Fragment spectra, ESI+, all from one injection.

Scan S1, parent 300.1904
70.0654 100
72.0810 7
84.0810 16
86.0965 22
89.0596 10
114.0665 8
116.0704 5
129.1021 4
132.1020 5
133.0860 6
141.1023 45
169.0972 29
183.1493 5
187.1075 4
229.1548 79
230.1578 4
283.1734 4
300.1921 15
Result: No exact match. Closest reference: diprotin A, CCC(C)C(N)C(=O)N1CCCC1C(=O)NC(C(=O)O)C(C)CC ([M+H]+ 342.2387), shifted by -42.0470 (-C3H6). Likely C14H25N3O4, observed as [M+H]+. The formula is firmer than the structure. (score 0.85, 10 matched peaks). Retention time: 53 s.
Peaks: 300.1921 = C14H26N3O4+ (precursor); 229.1548 = C11H21N2O3+ (C3H5NO lost); 187.1075 = C8H15N2O3+ (C6H11NO lost); 183.1493 = C10H19N2O+ (C4H7NO3 lost); 169.0972 = C8H13N2O2+ (C6H13NO2 lost); 141.1023 = C7H13N2O+ (C7H13NO3 lost); 132.1020 = C6H14NO2+ (C8H12N2O2 lost); 129.1021 = C6H13N2O+ (C8H13NO3 lost); 116.0704 = C5H10NO2+ (C9H16N2O2 lost); 86.0965 = C5H12N+; 84.0810 = C5H10N+; 72.0810 = C4H10N+; 70.0654 = C4H8N+

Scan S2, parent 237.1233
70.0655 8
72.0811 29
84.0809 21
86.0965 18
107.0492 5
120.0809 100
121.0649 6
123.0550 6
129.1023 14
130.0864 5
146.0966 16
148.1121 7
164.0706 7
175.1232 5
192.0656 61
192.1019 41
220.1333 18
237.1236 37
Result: Likely formula C12H16N2O3 ([M+H]+, ion C12H17N2O3+). Retention time: 36 s.
Peaks: 237.1236 = C12H17N2O3+ (precursor); 192.1019 = C11H14NO2+ (CH3NO lost); 192.0656 = C10H10NO3+ (C2H7N lost); 175.1232 = C11H15N2+ (CH2O3 lost); 164.0706 = C9H10NO2+ (C3H7NO lost); 148.1121 = C10H14N+ (C2H3NO3 lost); 146.0966 = C10H12N+ (C2H5NO3 lost); 130.0864 = C6H12NO2+ (C6H5NO lost); 129.1023 = C6H13N2O+ (C6H4O2 lost); 123.0550 = C6H7N2O+ (C6H10O2 lost); 121.0649 = C8H9O+ (C4H8N2O2 lost); 120.0809 = C8H10N+ (C4H7NO3 lost); 107.0492 = C7H7O+ (C5H10N2O2 lost); 86.0965 = C5H12N+ (C7H5NO3 lost); 84.0809 = C5H10N+ (C7H7NO3 lost); 72.0811 = C4H10N+ (C8H7NO3 lost); 70.0655 = C4H8N+ (C8H9NO3 lost)

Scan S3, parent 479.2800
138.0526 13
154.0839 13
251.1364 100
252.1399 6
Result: Unassigned. Retention time: 48 s.

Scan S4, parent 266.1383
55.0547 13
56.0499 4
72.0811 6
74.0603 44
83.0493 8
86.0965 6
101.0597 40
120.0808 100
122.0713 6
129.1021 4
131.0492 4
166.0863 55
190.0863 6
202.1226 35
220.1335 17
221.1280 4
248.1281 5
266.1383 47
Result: The ion is C14H20NO4+. Likely class: Carboxylic acids and derivatives. Retention time: 52 s.
Peaks: 266.1383 = C14H20NO4+ (precursor); 248.1281 = C14H18NO3+ (H2O lost); 220.1335 = C13H18NO2+ (CH2O2 lost); 202.1226 = C13H16NO+ (CH2O2 + H2O lost); 190.0863 = C11H12NO2+ (C3H8O2 lost); 166.0863 = C9H12NO2+ (C5H8O2 lost); 131.0492 = C9H7O+ (C5H13NO3 lost); 120.0808 = C8H10N+ (C6H10O4 lost); 101.0597 = C5H9O2+ (C9H11NO2 lost); 86.0965 = C5H12N+ (C9H8O4 lost); 83.0493 = C5H7O+ (C9H13NO3 lost); 74.0603 = C3H8NO+ (C11H12O3 lost); 72.0811 = C4H10N+ (C10H10O4 lost); 56.0499 = C3H6N+; 55.0547 = C4H7+

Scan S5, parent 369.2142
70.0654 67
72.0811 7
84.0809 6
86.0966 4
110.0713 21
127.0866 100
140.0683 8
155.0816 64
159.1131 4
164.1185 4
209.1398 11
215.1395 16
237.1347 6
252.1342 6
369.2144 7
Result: Likely formula C17H28N4O5 ([M+H]+, ion C17H29N4O5+). Likely class: Polypeptides. Retention time: 51 s.
Chance of each structure for C17H28N4O5 [M+H]+: CC(C)C(NC(=O)C1CCCN1C(=O)C1CCCN1C(=O)CN)C(=O)O (in silico) (0.22); something else (0.78)
Peaks: 369.2144 = C17H29N4O5+ (precursor); 252.1342 = C12H18N3O3+ (C5H11NO2 lost); 237.1347 = C11H17N4O2+ (C6H12O3 lost); 215.1395 = C10H19N2O3+ (C7H10N2O2 lost); 209.1398 = C10H17N4O+ (C7H12O4 lost); 155.0816 = C7H11N2O2+; 127.0866 = C6H11N2O+; 110.0713 = C5H8N3+; 86.0966 = C5H12N+; 84.0809 = C5H10N+; 72.0811 = C4H10N+; 70.0654 = C4H8N+

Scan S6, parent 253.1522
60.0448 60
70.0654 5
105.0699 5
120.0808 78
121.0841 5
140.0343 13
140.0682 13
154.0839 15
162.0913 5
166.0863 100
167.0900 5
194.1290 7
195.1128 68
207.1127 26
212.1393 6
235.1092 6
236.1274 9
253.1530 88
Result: Likely formula C11H22N2O3 ([M+Na]+, ion C11H22N2NaO3+). Likely class: Carboxylic acids and derivatives. Retention time: 42 s.
Chance of each structure for C11H22N2O3 [M+Na]+: ValylIsoleucine, CCC(C)C(NC(=O)C(N)C(C)C)C(=O)O (0.05); Valylleucine, CC(C)CC(NC(=O)C(N)C(C)C)C(=O)O (0.04); H-Ile-Val-OH, CCC(C)C(N)C(=O)NC(C(=O)O)C(C)C (0.03); Leucylvaline, CC(C)CC(N)C(=O)NC(C(=O)O)C(C)C (0.03); something else (0.85)
Peaks: 253.1530 = C11H22N2NaO3+ (precursor); 166.0863 = C9H12NO2+ (C2H10NNaO lost); 162.0913 = C10H12NO+ (CH10NNaO2 lost); 154.0839 = C6H13NNaO2+ (C5H9NO lost); 140.0682 = C5H11NNaO2+ (C6H11NO lost); 120.0808 = C8H10N+ (C3H12NNaO3 lost); 105.0699 = C8H9+ (C3H13N2NaO3 lost); 70.0654 = C4H8N+ (C7H14NNaO3 lost); 60.0448 = C2H6NO+ (C9H16NNaO2 lost)

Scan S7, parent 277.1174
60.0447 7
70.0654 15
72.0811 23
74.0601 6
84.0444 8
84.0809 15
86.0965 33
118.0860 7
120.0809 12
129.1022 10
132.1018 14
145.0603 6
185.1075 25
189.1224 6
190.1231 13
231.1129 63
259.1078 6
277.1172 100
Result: Tentative composition C14H17N2O4+. Retention time: 42 s.
Peaks: 277.1172 = C14H17N2O4+ (precursor); 259.1078 = C14H15N2O3+ (H2O lost); 231.1129 = C13H15N2O2+ (CH2O2 lost); 190.1231 = C12H16NO+ (C2HNO3 lost); 185.1075 = C12H13N2+ (C2H4O4 lost); 145.0603 = C5H9N2O3+ (C9H8O lost); 129.1022 = C6H13N2O+ (C8H4O3 lost); 120.0809 = C8H10N+ (C6H7NO4 lost); 118.0860 = C5H12NO2+ (C9H5NO2 lost); 86.0965 = C5H12N+ (C9H5NO4 lost); 84.0809 = C5H10N+ (C9H7NO4 lost); 84.0444 = C4H6NO+ (C10H11NO3 lost); 74.0601 = C3H8NO+; 72.0811 = C4H10N+; 70.0654 = C4H8N+; 60.0447 = C2H6NO+

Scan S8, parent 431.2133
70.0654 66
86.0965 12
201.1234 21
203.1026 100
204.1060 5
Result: Likely formula C18H30N4O8 ([M+H]+, ion C18H31N4O8+). Likely class: Polypeptides. Retention time: 51 s.
Chance of each structure for C18H30N4O8 [M+H]+: CCC(C)C(NC(=O)C(N)CC(=O)O)C(=O)N1CCCC1C(=O)NC(CO)C(=O)O (in silico) (0.11); CC(C)CC(NC(=O)C(N)CC(=O)O)C(=O)N1CCCC1C(=O)NC(CO)C(=O)O (in silico) (0.06); something else (0.83)
Peaks: 203.1026 = C8H15N2O4+; 201.1234 = C9H17N2O3+; 86.0965 = C5H12N+; 70.0654 = C4H8N+

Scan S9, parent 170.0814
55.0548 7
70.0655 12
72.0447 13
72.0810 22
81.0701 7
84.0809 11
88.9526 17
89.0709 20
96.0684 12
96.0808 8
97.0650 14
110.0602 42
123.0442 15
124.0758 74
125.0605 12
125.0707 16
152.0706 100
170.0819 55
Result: Likely formula C8H11NO3 ([M+H]+, ion C8H12NO3+). Retention time: 43 s.
Peaks: 170.0819 = C8H12NO3+ (precursor); 152.0706 = C8H10NO2+ (H2O lost); 125.0605 = C7H9O2+ (CH3NO lost); 124.0758 = C7H10NO+ (CH2O2 lost); 123.0442 = C7H7O2+ (CH5NO lost); 110.0602 = C6H8NO+ (C2H4O2 lost); 97.0650 = C6H9O+ (C2H3NO2 lost); 96.0808 = C6H10N+ (C2H2O3 lost); 84.0809 = C5H10N+ (C3H2O3 lost); 81.0701 = C6H9+ (C2H3NO3 lost); 72.0810 = C4H10N+ (C4H2O3 lost); 72.0447 = C3H6NO+ (C5H6O2 lost); 70.0655 = C4H8N+ (C4H4O3 lost); 55.0548 = C4H7+ (C4H5NO3 lost)

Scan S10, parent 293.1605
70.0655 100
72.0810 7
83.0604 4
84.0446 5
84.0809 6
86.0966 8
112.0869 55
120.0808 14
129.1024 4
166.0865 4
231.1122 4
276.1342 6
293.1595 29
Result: Tentative composition C14H21N4O3+. Retention time: 49 s.
Peaks: 293.1595 = C14H21N4O3+ (precursor); 276.1342 = C14H18N3O3+ (NH3 lost); 231.1122 = C13H15N2O2+ (CH6N2O lost); 166.0865 = C9H12NO2+ (C5H9N3O lost); 120.0808 = C8H10N+ (C6H11N3O3 lost); 112.0869 = C5H10N3+ (C9H11NO3 lost); 86.0966 = C5H12N+; 84.0809 = C5H10N+; 84.0446 = C4H6NO+; 72.0810 = C4H10N+; 70.0655 = C4H8N+

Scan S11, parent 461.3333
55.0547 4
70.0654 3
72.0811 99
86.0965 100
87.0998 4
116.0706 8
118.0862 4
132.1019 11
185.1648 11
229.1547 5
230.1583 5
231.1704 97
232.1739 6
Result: The ion is C22H45N4O6+. Likely class: Carboxylic acids and derivatives. Retention time: 43 s.
Peaks: 231.1704 = C11H23N2O3+; 229.1547 = C11H21N2O3+; 185.1648 = C10H21N2O+; 132.1019 = C6H14NO2+; 116.0706 = C5H10NO2+; 86.0965 = C5H12N+; 72.0811 = C4H10N+

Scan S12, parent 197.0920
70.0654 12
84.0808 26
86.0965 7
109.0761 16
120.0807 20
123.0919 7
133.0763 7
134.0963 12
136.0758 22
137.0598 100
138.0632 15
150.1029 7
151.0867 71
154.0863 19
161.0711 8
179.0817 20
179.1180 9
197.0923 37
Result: Likely formula C9H12N2O3 ([M+H]+, ion C9H13N2O3+). Retention time: 51 s.
Chance of each structure for C9H12N2O3 [M+H]+: 2-(3,4-dihydroxyphenyl)ethylurea, NC(=O)NCCc1ccc(O)c(O)c1 (in silico) (0.10); something else (0.90)
Peaks: 197.0923 = C9H13N2O3+ (precursor); 179.0817 = C9H11N2O2+ (H2O lost); 161.0711 = C9H9N2O+ (2 H2O lost); 154.0863 = C8H12NO2+ (HNCO lost); 151.0867 = C8H11N2O+ (CH2O2 lost); 137.0598 = C8H9O2+ (CH4N2O lost); 136.0758 = C8H10NO+ (CH3NO2 lost); 133.0763 = C8H9N2+ (CH2O2 + H2O lost); 123.0919 = C7H11N2+ (C2H2O3 lost); 120.0807 = C8H10N+ (CH3NO3 lost); 109.0761 = C6H9N2+ (C3H4O3 lost); 84.0808 = C5H10N+ (C4H3NO3 lost); 70.0654 = C4H8N+ (C5H5NO3 lost)

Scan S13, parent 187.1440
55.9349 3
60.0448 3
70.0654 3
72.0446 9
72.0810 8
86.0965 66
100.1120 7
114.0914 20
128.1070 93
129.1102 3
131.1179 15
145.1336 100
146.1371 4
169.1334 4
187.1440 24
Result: [M+H]+, C9H18N2O2, CC(=O)NCCCCCNC(C)=O, N-(5-acetamidopentyl)acetamide [level 2]. Compound class: Organic acids and derivatives / Carboxylic acids and derivatives. Retention time: 38 s.
Peaks: 187.1440 = C9H19N2O2+ (precursor); 169.1334 = C9H17N2O+ (H2O lost); 145.1336 = C7H17N2O+ (C2H2O lost); 131.1179 = C6H15N2O+ (C3H4O lost); 128.1070 = C7H14NO+ (piece *CCCCCNC(C)=O); 114.0914 = C6H12NO+ (piece *CCCCNC(C)=O); 86.0965 = C5H12N+ (C4H7NO2 lost); 72.0446 = C3H6NO+ (C6H13NO lost); 60.0448 = C2H6NO+ (C7H13NO lost)

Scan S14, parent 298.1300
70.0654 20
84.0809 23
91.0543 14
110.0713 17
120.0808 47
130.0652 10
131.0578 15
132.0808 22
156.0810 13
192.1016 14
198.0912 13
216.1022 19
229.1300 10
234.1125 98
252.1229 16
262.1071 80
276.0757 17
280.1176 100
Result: Likely formula C14H19NO6 ([M+H]+, ion C14H20NO6+). Likely class: Carboxylic acids and derivatives. Retention time: 32 s.
Chance of each structure for C14H19NO6 [M+H]+: O=C(O)C(Cc1ccccc1)NCC1(O)OCC(O)C1O (0.24); O=C(O)C(Cc1ccccc1)NCC(=O)C(O)C(O)CO (0.19); something else (0.57)
Peaks: 280.1176 = C14H18NO5+ (H2O lost); 262.1071 = C14H16NO4+ (2 H2O lost); 252.1229 = C13H18NO4+ (CH2O2 lost); 234.1125 = C13H16NO3+ (CH2O2 + H2O lost); 216.1022 = C13H14NO2+ (CH6O4 lost); 198.0912 = C13H12NO+ (CH8O5 lost); 192.1016 = C11H14NO2+ (C3H6O4 lost); 156.0810 = C11H10N+ (C3H10O6 lost); 132.0808 = C9H10N+ (C5H10O6 lost); 130.0652 = C9H8N+ (C5H12O6 lost); 120.0808 = C8H10N+ (C6H10O6 lost); 91.0543 = C7H7+; 84.0809 = C5H10N+; 70.0654 = C4H8N+

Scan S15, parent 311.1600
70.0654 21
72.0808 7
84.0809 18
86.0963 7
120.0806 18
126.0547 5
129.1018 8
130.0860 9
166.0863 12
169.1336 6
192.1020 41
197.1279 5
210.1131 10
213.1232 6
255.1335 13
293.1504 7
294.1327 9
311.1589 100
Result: The ion is C15H23N2O5+. May be an in-source fragment. Retention time: 53 s.
Peaks: 311.1589 = C15H23N2O5+ (precursor); 294.1327 = C15H20NO5+ (NH3 lost); 293.1504 = C15H21N2O4+ (H2O lost); 255.1335 = C12H19N2O4+ (C3H4O lost); 213.1232 = C10H17N2O3+ (C5H6O2 lost); 210.1131 = C11H16NO3+ (C4H7NO2 lost); 197.1279 = C10H17N2O2+ (C5H6O3 lost); 192.1020 = C11H14NO2+ (C4H9NO3 lost); 169.1336 = C9H17N2O+ (C6H6O4 lost); 166.0863 = C9H12NO2+ (C6H11NO3 lost); 130.0860 = C6H12NO2+ (C9H11NO3 lost); 129.1018 = C6H13N2O+ (C9H10O4 lost); 126.0547 = C6H8NO2+ (C9H15NO3 lost); 120.0806 = C8H10N+ (C7H13NO5 lost); 86.0963 = C5H12N+; 84.0809 = C5H10N+; 72.0808 = C4H10N+; 70.0654 = C4H8N+

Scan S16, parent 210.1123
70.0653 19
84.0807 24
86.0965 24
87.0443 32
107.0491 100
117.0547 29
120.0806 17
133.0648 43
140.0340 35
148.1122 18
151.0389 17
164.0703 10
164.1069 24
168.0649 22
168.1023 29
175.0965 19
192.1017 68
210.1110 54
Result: No confident match or formula. Retention time: 48 s.

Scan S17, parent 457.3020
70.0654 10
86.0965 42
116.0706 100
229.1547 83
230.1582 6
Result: The ion is C22H41N4O6+. Likely class: Carboxylic acids and derivatives. Retention time: 49 s.
Peaks: 229.1547 = C11H21N2O3+; 116.0706 = C5H10NO2+; 86.0965 = C5H12N+; 70.0654 = C4H8N+

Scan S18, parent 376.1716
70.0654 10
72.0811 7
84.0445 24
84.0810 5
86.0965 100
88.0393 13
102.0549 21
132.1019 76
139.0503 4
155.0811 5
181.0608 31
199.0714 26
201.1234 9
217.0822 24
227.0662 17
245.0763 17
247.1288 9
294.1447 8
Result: Likely formula C15H25N3O8 ([M+H]+, ion C15H26N3O8+). Retention time: 48 s.
Chance of each structure for C15H25N3O8 [M+H]+: Glu-Asp-Leu, CC(C)CC(NC(=O)C(CC(=O)O)NC(=O)C(N)CCC(=O)O)C(=O)O (0.18); Glu-Asp-Ile, CCC(C)C(NC(=O)C(CC(=O)O)NC(=O)C(N)CCC(=O)O)C(=O)O (0.08); something else (0.74)
Peaks: 294.1447 = C14H20N3O4+ (CH6O4 lost); 247.1288 = C10H19N2O5+ (C5H7NO3 lost); 245.0763 = C9H13N2O6+ (C6H13NO2 lost); 227.0662 = C9H11N2O5+ (C6H15NO3 lost); 217.0822 = C8H13N2O5+ (C7H13NO3 lost); 201.1234 = C9H17N2O3+ (C6H9NO5 lost); 199.0714 = C8H11N2O4+ (C7H15NO4 lost); 181.0608 = C8H9N2O3+ (C7H17NO5 lost); 155.0811 = C7H11N2O2+; 139.0503 = C6H7N2O2+; 132.1019 = C6H14NO2+; 102.0549 = C4H8NO2+; 88.0393 = C3H6NO2+; 86.0965 = C5H12N+; 84.0810 = C5H10N+; 84.0445 = C4H6NO+; 72.0811 = C4H10N+; 70.0654 = C4H8N+

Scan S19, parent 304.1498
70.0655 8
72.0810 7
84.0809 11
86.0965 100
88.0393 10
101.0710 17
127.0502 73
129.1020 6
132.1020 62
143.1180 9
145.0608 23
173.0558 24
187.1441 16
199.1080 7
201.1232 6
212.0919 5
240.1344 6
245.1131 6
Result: Likely formula C12H21N3O6 ([M+H]+, ion C12H22N3O6+). Retention time: 35 s.
Chance of each structure for C12H21N3O6 [M+H]+: Gly-Asp-Leu, CC(C)CC(NC(=O)C(CC(=O)O)NC(=O)CN)C(=O)O (0.11); Gly-Asp-Ile, CCC(C)C(NC(=O)C(CC(=O)O)NC(=O)CN)C(=O)O (0.11); something else (0.78)
Peaks: 245.1131 = C10H17N2O5+ (C2H5NO lost); 240.1344 = C11H18N3O3+ (CH2O2 + H2O lost); 212.0919 = C10H14NO4+ (C2H8N2O2 lost); 201.1232 = C9H17N2O3+ (C3H5NO3 lost); 199.1080 = C9H15N2O3+ (C3H7NO3 lost); 187.1441 = C9H19N2O2+ (C3H3NO4 lost); 173.0558 = C6H9N2O4+ (C6H13NO2 lost); 145.0608 = C5H9N2O3+ (C7H13NO3 lost); 143.1180 = C7H15N2O+ (C5H7NO5 lost); 132.1020 = C6H14NO2+ (C6H8N2O4 lost); 129.1020 = C6H13N2O+ (C6H9NO5 lost); 127.0502 = C5H7N2O2+ (C7H15NO4 lost); 101.0710 = C4H9N2O+; 88.0393 = C3H6NO2+; 86.0965 = C5H12N+; 84.0809 = C5H10N+; 72.0810 = C4H10N+; 70.0655 = C4H8N+

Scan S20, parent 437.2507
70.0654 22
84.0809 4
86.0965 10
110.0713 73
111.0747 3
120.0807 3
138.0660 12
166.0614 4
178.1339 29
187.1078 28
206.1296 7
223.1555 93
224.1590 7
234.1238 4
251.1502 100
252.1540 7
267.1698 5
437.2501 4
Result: Likely formula C20H32N6O5 ([M+H]+, ion C20H33N6O5+). Likely class: Polypeptides. Retention time: 34 s.
Chance of each structure for C20H32N6O5 [M+H]+: CCC(C)C(NC(=O)C(N)Cc1cnc[nH]1)C(=O)N1CCCC1C(=O)NC(C)C(=O)O (in silico) (0.09); CC(C)CC(NC(=O)C(N)Cc1cnc[nH]1)C(=O)N1CCCC1C(=O)NC(C)C(=O)O (in silico) (0.04); something else (0.87)
Peaks: 437.2501 = C20H33N6O5+ (precursor); 267.1698 = C14H23N2O3+ (C6H10N4O2 lost); 251.1502 = C12H19N4O2+ (C8H14N2O3 lost); 234.1238 = C12H16N3O2+; 223.1555 = C11H19N4O+; 206.1296 = C11H16N3O+; 187.1078 = C8H15N2O3+; 178.1339 = C10H16N3+; 138.0660 = C6H8N3O+; 110.0713 = C5H8N3+; 86.0965 = C5H12N+; 70.0654 = C4H8N+

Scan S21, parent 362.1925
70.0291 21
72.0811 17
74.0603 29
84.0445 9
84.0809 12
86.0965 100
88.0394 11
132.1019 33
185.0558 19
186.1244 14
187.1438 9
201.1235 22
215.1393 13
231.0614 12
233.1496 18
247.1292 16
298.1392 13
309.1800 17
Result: Likely formula C15H27N3O7 ([M+H]+, ion C15H28N3O7+). Retention time: 45 s.
Peaks: 298.1392 = C13H20N3O5+ (C2H8O2 lost); 247.1292 = C10H19N2O5+ (C5H9NO2 lost); 233.1496 = C10H21N2O4+ (C5H7NO3 lost); 231.0614 = C8H11N2O6+ (C7H17NO lost); 215.1393 = C10H19N2O3+ (C5H9NO4 lost); 201.1235 = C9H17N2O3+ (C6H11NO4 lost); 187.1438 = C9H19N2O2+ (C6H9NO5 lost); 186.1244 = C8H16N3O2+ (C7H12O5 lost); 185.0558 = C7H9N2O4+ (C8H19NO3 lost); 132.1019 = C6H14NO2+; 88.0394 = C3H6NO2+; 86.0965 = C5H12N+; 84.0809 = C5H10N+; 84.0445 = C4H6NO+; 74.0603 = C3H8NO+; 72.0811 = C4H10N+; 70.0291 = C3H4NO+

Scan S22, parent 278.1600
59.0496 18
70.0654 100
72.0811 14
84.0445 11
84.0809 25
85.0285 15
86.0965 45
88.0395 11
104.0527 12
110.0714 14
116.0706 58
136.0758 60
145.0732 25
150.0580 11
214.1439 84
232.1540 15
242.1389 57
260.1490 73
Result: Likely formula C12H23NO6 ([M+H]+, ion C12H24NO6+). Retention time: 30 s.
Peaks: 260.1490 = C12H22NO5+ (H2O lost); 242.1389 = C12H20NO4+ (2 H2O lost); 232.1540 = C11H22NO4+ (CH2O2 lost); 214.1439 = C11H20NO3+ (CH2O2 + H2O lost); 136.0758 = C8H10NO+ (C4H14O5 lost); 116.0706 = C5H10NO2+ (C7H14O4 lost); 88.0395 = C3H6NO2+ (C9H18O4 lost); 86.0965 = C5H12N+ (C7H12O6 lost); 85.0285 = C4H5O2+ (C8H19NO4 lost); 84.0809 = C5H10N+ (C7H14O6 lost); 84.0445 = C4H6NO+ (C8H18O5 lost); 72.0811 = C4H10N+; 70.0654 = C4H8N+; 59.0496 = C3H7O+

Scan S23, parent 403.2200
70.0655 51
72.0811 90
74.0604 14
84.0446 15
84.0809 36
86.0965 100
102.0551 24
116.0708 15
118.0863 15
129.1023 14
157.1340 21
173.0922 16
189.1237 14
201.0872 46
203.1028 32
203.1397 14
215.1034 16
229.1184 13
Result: Likely formula C17H30N4O7 ([M+H]+, ion C17H31N4O7+). Retention time: 45 s.
Peaks: 229.1184 = C10H17N2O4+ (C7H14N2O3 lost); 215.1034 = C9H15N2O4+ (C8H16N2O3 lost); 203.1397 = C9H19N2O3+; 203.1028 = C8H15N2O4+; 201.0872 = C8H13N2O4+; 189.1237 = C8H17N2O3+; 173.0922 = C7H13N2O3+; 157.1340 = C8H17N2O+; 129.1023 = C6H13N2O+; 118.0863 = C5H12NO2+; 116.0708 = C5H10NO2+; 102.0551 = C4H8NO2+; 86.0965 = C5H12N+; 84.0809 = C5H10N+; 84.0446 = C4H6NO+; 74.0604 = C3H8NO+; 72.0811 = C4H10N+; 70.0655 = C4H8N+

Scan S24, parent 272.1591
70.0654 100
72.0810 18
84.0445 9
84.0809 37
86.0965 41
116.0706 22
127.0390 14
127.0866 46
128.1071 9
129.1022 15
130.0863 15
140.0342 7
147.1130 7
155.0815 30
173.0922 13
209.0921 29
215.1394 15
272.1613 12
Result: Likely formula C12H21N3O4 ([M+H]+, ion C12H22N3O4+). Retention time: 30 s.
Chance of each structure for C12H21N3O4 [M+H]+: Gly-Pro-Val, CC(C)C(NC(=O)C1CCCN1C(=O)CN)C(=O)O (0.14); something else (0.86)
Peaks: 272.1613 = C12H22N3O4+ (precursor); 215.1394 = C10H19N2O3+ (C2H3NO lost); 209.0921 = C10H13N2O3+ (C2H9NO lost); 173.0922 = C7H13N2O3+ (C5H9NO lost); 155.0815 = C7H11N2O2+ (C5H11NO2 lost); 147.1130 = C6H15N2O2+ (C6H7NO2 lost); 140.0342 = C6H6NO3+ (C6H16N2O lost); 130.0863 = C6H12NO2+ (C6H10N2O2 lost); 129.1022 = C6H13N2O+ (C6H9NO3 lost); 128.1071 = C7H14NO+ (C5H8N2O3 lost); 127.0866 = C6H11N2O+ (C6H11NO3 lost); 127.0390 = C6H7O3+ (C6H15N3O lost); 116.0706 = C5H10NO2+ (C7H12N2O2 lost); 86.0965 = C5H12N+ (C7H10N2O4 lost); 84.0809 = C5H10N+ (C7H12N2O4 lost); 84.0445 = C4H6NO+ (C8H16N2O3 lost); 72.0810 = C4H10N+; 70.0654 = C4H8N+

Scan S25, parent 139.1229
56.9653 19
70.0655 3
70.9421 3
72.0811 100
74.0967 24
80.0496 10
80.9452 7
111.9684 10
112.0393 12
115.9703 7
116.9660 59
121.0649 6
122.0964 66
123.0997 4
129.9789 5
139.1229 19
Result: The ion is C8H15N2+. Retention time: 53 s.
Peaks: 139.1229 = C8H15N2+ (precursor); 122.0964 = C8H12N+ (NH3 lost); 80.0496 = C5H6N+ (C3H9N lost); 74.0967 = C4H12N+ (C4H3N lost); 72.0811 = C4H10N+ (C4H5N lost)

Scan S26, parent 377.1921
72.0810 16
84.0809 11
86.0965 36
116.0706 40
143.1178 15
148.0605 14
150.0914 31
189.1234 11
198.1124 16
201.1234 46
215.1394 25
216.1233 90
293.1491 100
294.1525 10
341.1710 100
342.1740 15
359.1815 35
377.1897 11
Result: Likely formula C16H28N2O8 ([M+H]+, ion C16H29N2O8+). Likely class: Carboxylic acids and derivatives. Retention time: 32 s.
Peaks: 377.1897 = C16H29N2O8+ (precursor); 359.1815 = C16H27N2O7+ (H2O lost); 341.1710 = C16H25N2O6+ (2 H2O lost); 293.1491 = C15H21N2O4+ (CH8O4 lost); 216.1233 = C10H18NO4+ (C6H11NO4 lost); 215.1394 = C10H19N2O3+ (C6H10O5 lost); 201.1234 = C9H17N2O3+ (C7H12O5 lost); 198.1124 = C10H16NO3+ (C6H13NO5 lost); 189.1234 = C8H17N2O3+ (C8H12O5 lost); 150.0914 = C9H12NO+; 148.0605 = C5H10NO4+; 143.1178 = C7H15N2O+; 116.0706 = C5H10NO2+; 86.0965 = C5H12N+; 84.0809 = C5H10N+; 72.0810 = C4H10N+

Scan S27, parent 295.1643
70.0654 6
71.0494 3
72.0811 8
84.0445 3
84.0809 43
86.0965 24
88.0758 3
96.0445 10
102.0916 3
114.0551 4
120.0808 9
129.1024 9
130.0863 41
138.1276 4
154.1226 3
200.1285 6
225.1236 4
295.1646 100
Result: The ion is C15H23N2O4+. Likely class: Carboxylic acids and derivatives. Retention time: 35 s.
Peaks: 295.1646 = C15H23N2O4+ (precursor); 225.1236 = C11H17N2O3+ (C4H6O lost); 200.1285 = C10H18NO3+ (C5H5NO lost); 154.1226 = C9H16NO+ (C6H7NO3 lost); 138.1276 = C9H16N+ (C6H7NO4 lost); 130.0863 = C6H12NO2+ (C9H11NO2 lost); 129.1024 = C6H13N2O+ (C9H10O3 lost); 120.0808 = C8H10N+ (C7H13NO4 lost); 114.0551 = C5H8NO2+ (C10H15NO2 lost); 102.0916 = C5H12NO+ (C10H11NO3 lost); 96.0445 = C5H6NO+ (C10H17NO3 lost); 88.0758 = C4H10NO+; 86.0965 = C5H12N+; 84.0809 = C5H10N+; 84.0445 = C4H6NO+; 72.0811 = C4H10N+; 71.0494 = C4H7O+; 70.0654 = C4H8N+

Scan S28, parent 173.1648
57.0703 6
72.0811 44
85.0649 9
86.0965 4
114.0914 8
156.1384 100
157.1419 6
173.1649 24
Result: Likely formula C9H20N2O ([M+H]+, ion C9H21N2O+). Likely class: Carboximidic acids and derivatives. Retention time: 35 s.
Peaks: 173.1649 = C9H21N2O+ (precursor); 156.1384 = C9H18NO+ (NH3 lost); 114.0914 = C6H12NO+ (C3H9N lost); 86.0965 = C5H12N+ (C4H9NO lost); 85.0649 = C5H9O+ (C4H12N2 lost); 72.0811 = C4H10N+ (C5H11NO lost); 57.0703 = C4H9+ (C5H12N2O lost)

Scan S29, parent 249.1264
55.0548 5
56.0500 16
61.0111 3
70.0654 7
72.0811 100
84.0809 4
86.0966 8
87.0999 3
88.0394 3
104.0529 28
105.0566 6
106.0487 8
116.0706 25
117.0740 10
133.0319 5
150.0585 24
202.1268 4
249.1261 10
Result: The ion is C10H21N2O3S+. Likely class: Carboxylic acids and derivatives. Retention time: 31 s.
Peaks: 249.1261 = C10H21N2O3S+ (precursor); 150.0585 = C5H12NO2S+ (C5H9NO lost); 133.0319 = C5H9O2S+ (C5H12N2O lost); 116.0706 = C5H10NO2+ (C5H11NOS lost); 104.0529 = C4H10NS+ (C6H11NO3 lost); 86.0966 = C5H12N+ (C5H9NO3S lost); 72.0811 = C4H10N+ (C6H11NO3S lost); 70.0654 = C4H8N+ (C6H13NO3S lost); 56.0500 = C3H6N+ (C7H15NO3S lost); 55.0548 = C4H7+ (C6H14N2O3S lost)

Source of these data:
Organism or sample type: Homo sapiens
MS platform: Q Exactive
Preparation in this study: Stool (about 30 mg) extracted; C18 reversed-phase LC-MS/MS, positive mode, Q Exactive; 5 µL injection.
Sample metadata: material: feces; method: C18 reversed-phase, positive mode, Q Exactive; clinical group: inflammatory bowel disease
Data set: SEED - Hyperbaric
